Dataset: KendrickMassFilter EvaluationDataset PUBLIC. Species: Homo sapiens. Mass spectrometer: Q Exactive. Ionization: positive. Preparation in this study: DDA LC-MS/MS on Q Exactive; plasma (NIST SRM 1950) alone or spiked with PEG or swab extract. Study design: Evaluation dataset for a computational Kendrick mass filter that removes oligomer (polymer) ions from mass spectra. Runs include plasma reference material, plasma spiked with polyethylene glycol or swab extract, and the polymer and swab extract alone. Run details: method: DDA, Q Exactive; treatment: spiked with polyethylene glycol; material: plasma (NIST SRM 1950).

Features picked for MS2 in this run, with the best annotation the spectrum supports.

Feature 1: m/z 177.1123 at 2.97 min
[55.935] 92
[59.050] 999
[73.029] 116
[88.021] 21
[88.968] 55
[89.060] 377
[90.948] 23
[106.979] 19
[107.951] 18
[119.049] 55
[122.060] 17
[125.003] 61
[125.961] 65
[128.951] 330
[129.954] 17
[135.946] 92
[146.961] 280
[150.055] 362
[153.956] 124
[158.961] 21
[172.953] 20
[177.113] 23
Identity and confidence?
Ion C8H17O4+, likely [M+H]+ of C8H16O4; structure open.
Structure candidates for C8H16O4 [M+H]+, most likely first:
  0.23 Metaldehyde, CC1OC(C)OC(C)OC(C)O1
  0.07 12-Crown-4, C1COCCOCCOCCO1
  0.06 2-[2-(1-methoxyethoxy)ethoxymethyl]oxirane, COC(C)OCCOCC1CO1
  0.64 none of these

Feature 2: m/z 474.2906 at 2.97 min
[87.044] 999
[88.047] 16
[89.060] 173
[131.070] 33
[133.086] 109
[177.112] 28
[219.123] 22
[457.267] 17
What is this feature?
Ion C20H44NO11+, likely [M+NH4]+ of C20H40O11; structure open.
Structure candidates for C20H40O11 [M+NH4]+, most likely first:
  0.23 CC(=O)OCCOCCOCCOCCOCCOCCOCCOCCOCCO (in silico)
  0.77 none of these

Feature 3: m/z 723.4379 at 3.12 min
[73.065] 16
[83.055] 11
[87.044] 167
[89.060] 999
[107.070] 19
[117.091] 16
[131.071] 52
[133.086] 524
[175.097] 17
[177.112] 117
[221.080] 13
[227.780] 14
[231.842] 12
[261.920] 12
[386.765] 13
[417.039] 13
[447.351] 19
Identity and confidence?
HO-PEG16-OH, OCCOCCOCCOCCOCCOCCOCCOCCOCCOCCOCCOCCOCCOCCOCCOCCO; C32H66O17, [M+H]+. No standard was run. Class: Organooxygen compounds.
Structure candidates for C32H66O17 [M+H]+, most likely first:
  0.95 HO-PEG16-OH, OCCOCCOCCOCCOCCOCCOCCOCCOCCOCCOCCOCCOCCOCCOCCOCCO
  0.05 none of these

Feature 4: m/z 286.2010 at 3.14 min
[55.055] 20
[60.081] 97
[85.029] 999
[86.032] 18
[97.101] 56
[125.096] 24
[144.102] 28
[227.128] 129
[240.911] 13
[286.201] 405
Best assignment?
Composition C15H28NO4+; not identified further.

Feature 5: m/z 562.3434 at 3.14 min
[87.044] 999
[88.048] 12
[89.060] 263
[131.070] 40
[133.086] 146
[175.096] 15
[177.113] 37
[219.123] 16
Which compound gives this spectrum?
Main product ions: 133.086 C6H13O3+, 89.060 C4H9O2+, 87.044 C4H7O2+. Ion C24H52NO13+, likely [M+NH4]+ of C24H48O13; structure open.
Structure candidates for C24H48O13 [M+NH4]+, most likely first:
  0.22 CC(=O)OCCOCCOCCOCCOCCOCCOCCOCCOCCOCCOCCO (in silico)
  0.78 none of these
